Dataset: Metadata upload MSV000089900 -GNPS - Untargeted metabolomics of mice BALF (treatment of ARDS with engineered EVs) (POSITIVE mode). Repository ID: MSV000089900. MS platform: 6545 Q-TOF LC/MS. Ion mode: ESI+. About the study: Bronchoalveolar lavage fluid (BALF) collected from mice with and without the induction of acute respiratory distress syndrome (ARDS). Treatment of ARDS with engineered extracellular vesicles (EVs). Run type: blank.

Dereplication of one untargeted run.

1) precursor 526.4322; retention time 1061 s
strong (>30%): 89.0597 133.0864 327.2026 [C14H31O8+]
medium (5-30%): 83.0838 [C6H11+] 131.0691 [C6H11O3+] 177.1109 203.1058 [C13H15O2+]
weak (<5%): 85.1030 130.0658 293.1765 479.3398
What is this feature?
Likely formula C27H56O8 ([M+NH4]+, ion C27H60NO8+).
Chance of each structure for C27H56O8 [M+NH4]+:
  CCCCCCCCCCCCCOCCOCCOCCOCCOCCOCCOCCO 19%
  CCCCCCCCCCCC(C)OCCOCCOCCOCCOCCOCCOCCO (in silico) 10%
  not listed 71%

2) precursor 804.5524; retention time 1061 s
strong (>30%): 146.9823 621.4849 745.4785 [C41H71NaO8P+] 804.5513 [C44H80NNaO8P+ precursor]
medium (5-30%): 71.0868 86.0994 95.0842 133.0851 175.1100 184.0697 313.2762 338.2807 368.1933 391.3755 441.2357 551.4993 597.4751 622.4854 746.4841 769.4788 781.4881
weak (<5%): 377.2159 526.3361 599.5046 668.2040 780.5476 781.5526 792.0499
Best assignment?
Level 3: C44H80NO8P | [M+Na]+ | PC 36:4 or isomer.

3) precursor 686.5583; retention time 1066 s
strong (>30%): 57.0703 [C4H9+] 497.3871 [C29H53O6+] 525.4163 [C31H57O6+]
medium (5-30%): 59.0459 85.1020 [C6H13+] 86.0943 89.0565 99.1182 [C7H15+] 133.0897 397.4141 499.0788 526.4160 [C30H56NO6+] 573.9559
weak (<5%): 109.0977 274.1450 389.1932 460.2855 [C23H42NO8+] 482.9640 498.3895 525.5111 566.6572
What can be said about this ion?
Likely formula C39H72O8 ([M+NH4]+, ion C39H76NO8+).
Chance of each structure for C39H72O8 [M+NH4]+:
  CCCCCCCCCC(=O)OCC(COC(=O)C(CC)CCCC)(COC(=O)C(CC)CCCC)COC(=O)C(CC)CCCC (in silico) 13%
  not listed 87%

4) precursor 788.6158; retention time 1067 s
strong (>30%): 184.0735
medium (5-30%): 185.0757 391.3672 392.3688 419.3981 420.4013 478.3274 [C24H49NO6P+] 788.6114 [C44H87NO8P+ precursor]
weak (<5%): 59.0493 [C3H7O+] 85.1015 86.0964 186.0772 603.5385
Which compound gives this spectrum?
[M+H]+ of PC 36:1, C44H86NO8P (rule-based lipid annotation).

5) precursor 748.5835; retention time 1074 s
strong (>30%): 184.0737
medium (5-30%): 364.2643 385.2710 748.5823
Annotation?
Lipid: PC 33:0 (C41H82NO8P, [M+H]+). Only the total of carbons and double bonds is known.
